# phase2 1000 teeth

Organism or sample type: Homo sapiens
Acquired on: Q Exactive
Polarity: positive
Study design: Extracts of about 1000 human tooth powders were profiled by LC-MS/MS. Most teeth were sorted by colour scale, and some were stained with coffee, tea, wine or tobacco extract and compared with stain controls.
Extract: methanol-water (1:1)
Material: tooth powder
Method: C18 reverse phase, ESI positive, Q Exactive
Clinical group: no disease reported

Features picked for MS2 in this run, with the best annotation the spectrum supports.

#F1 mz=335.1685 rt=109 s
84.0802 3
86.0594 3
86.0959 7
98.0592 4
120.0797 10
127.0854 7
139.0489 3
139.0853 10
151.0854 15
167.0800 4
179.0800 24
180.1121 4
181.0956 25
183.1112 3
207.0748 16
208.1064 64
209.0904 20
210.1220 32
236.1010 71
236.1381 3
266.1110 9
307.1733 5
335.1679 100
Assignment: Likely formula C16H22N4O4 ([M+H]+, ion C16H23N4O4+). (p = 0.78).
Peak formulas, by exact mass: 335.1679 = precursor; 307.1733 = C15H23N4O3+ (CO lost); 266.1110 = C12H16N3O4+ (C4H7N lost); 236.1381 = C12H18N3O2+ (C4H5NO2 lost); 236.1010 = C11H14N3O3+ (C5H9NO lost); 210.1220 = C10H16N3O2+ (C6H7NO2 lost); 209.0904 = C10H13N2O3+ (C6H10N2O lost); 208.1064 = C10H14N3O2+ (C6H9NO2 lost); 207.0748 = C10H11N2O3+ (C6H12N2O lost); 183.1112 = C9H15N2O2+ (C7H8N2O2 lost); 181.0956 = C9H13N2O2+ (C7H10N2O2 lost); 180.1121 = C9H14N3O+ (C7H9NO3 lost); 179.0800 = C9H11N2O2+ (C7H12N2O2 lost); 167.0800 = C8H11N2O2+ (C8H12N2O2 lost); 151.0854 = C8H11N2O+ (C8H12N2O3 lost); 139.0853 = C7H11N2O+ (C9H12N2O3 lost); 139.0489 = C6H7N2O2+ (C10H16N2O2 lost); 127.0854 = C6H11N2O+; 120.0797 = C8H10N+; 98.0592 = C5H8NO+; 86.0959 = C5H12N+; 86.0594 = C4H8NO+

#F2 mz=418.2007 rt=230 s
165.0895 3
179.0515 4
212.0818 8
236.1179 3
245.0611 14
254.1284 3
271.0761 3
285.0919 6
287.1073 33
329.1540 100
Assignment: The ion is C23H32NO4S+. (p = 0.93).
Peak formulas, by exact mass: 329.1540 = C20H25O2S+ (C3H7NO2 lost); 287.1073 = C17H19O2S+ (C6H13NO2 lost); 285.0919 = C17H17O2S+ (C6H15NO2 lost); 245.0611 = C14H13O2S+ (C9H19NO2 lost); 179.0515 = C10H11OS+

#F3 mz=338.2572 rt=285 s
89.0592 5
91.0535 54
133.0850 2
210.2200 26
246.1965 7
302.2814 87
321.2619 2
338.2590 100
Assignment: The ion is C21H37ClN+. Likely class: Benzene and substituted derivatives. (p = 1.00).
Peak formulas, by exact mass: 338.2590 = precursor; 302.2814 = C21H36N+ (HCl lost); 246.1965 = C14H29ClN+ (C7H8 lost); 210.2200 = C14H28N+ (C7H9Cl lost); 91.0535 = C7H7+

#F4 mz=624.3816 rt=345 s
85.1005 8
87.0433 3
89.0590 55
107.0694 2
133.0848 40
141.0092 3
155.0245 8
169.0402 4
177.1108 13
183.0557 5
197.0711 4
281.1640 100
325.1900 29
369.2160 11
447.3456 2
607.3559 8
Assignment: Precursor ion composition C30H59NO10P+; no structure assigned.
Peak formulas, by exact mass: 607.3559 = C30H56O10P+ (NH3 lost); 325.1900 = C18H30O3P+; 177.1108 = C8H17O4+; 133.0848 = C6H13O3+; 89.0590 = C4H9O2+; 85.1005 = C6H13+

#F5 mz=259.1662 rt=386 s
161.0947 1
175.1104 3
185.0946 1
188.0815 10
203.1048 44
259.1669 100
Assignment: The ion is C17H23O2+. Possibly formed in the source. (p = 0.99).
Peak formulas, by exact mass: 259.1669 = precursor; 203.1048 = C13H15O2+ (C4H8 lost); 188.0815 = C12H12O2+•; 175.1104 = C12H15O+ (C5H8O lost)

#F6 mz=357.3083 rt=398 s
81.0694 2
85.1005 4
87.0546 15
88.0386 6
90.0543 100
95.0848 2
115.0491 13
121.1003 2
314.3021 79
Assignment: Likely formula C20H40N2O3 ([M+H]+, ion C20H41N2O3+). (p = 0.90).
Peak formulas, by exact mass: 314.3021 = C19H40NO2+ (HNCO lost); 115.0491 = C4H7N2O2+; 90.0543 = C3H8NO2+; 88.0386 = C3H6NO2+; 87.0546 = C3H7N2O+

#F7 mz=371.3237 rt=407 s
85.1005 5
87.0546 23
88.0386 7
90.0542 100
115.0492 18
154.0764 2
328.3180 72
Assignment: The ion is C21H43N2O3+. Likely class: Carboxylic acids and derivatives. (p = 0.96).
Peak formulas, by exact mass: 328.3180 = C20H42NO2+ (HNCO lost); 115.0492 = C4H7N2O2+; 90.0542 = C3H8NO2+; 88.0386 = C3H6NO2+; 87.0546 = C3H7N2O+; 85.1005 = C6H13+

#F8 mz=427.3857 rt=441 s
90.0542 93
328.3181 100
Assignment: Tentative composition C25H51N2O3+. Likely class: Carboxylic acids and derivatives. (p = 0.70).
Chance of each structure for C25H50N2O3 [M+H]+: CCCCCCCCCCCCCCCCCCNCC(=O)NC(C(=O)O)C(C)C: 0.34; other: 0.66
Peak formulas, by exact mass: 328.3181 = C20H42NO2+ (C5H9NO lost); 90.0542 = C3H8NO2+
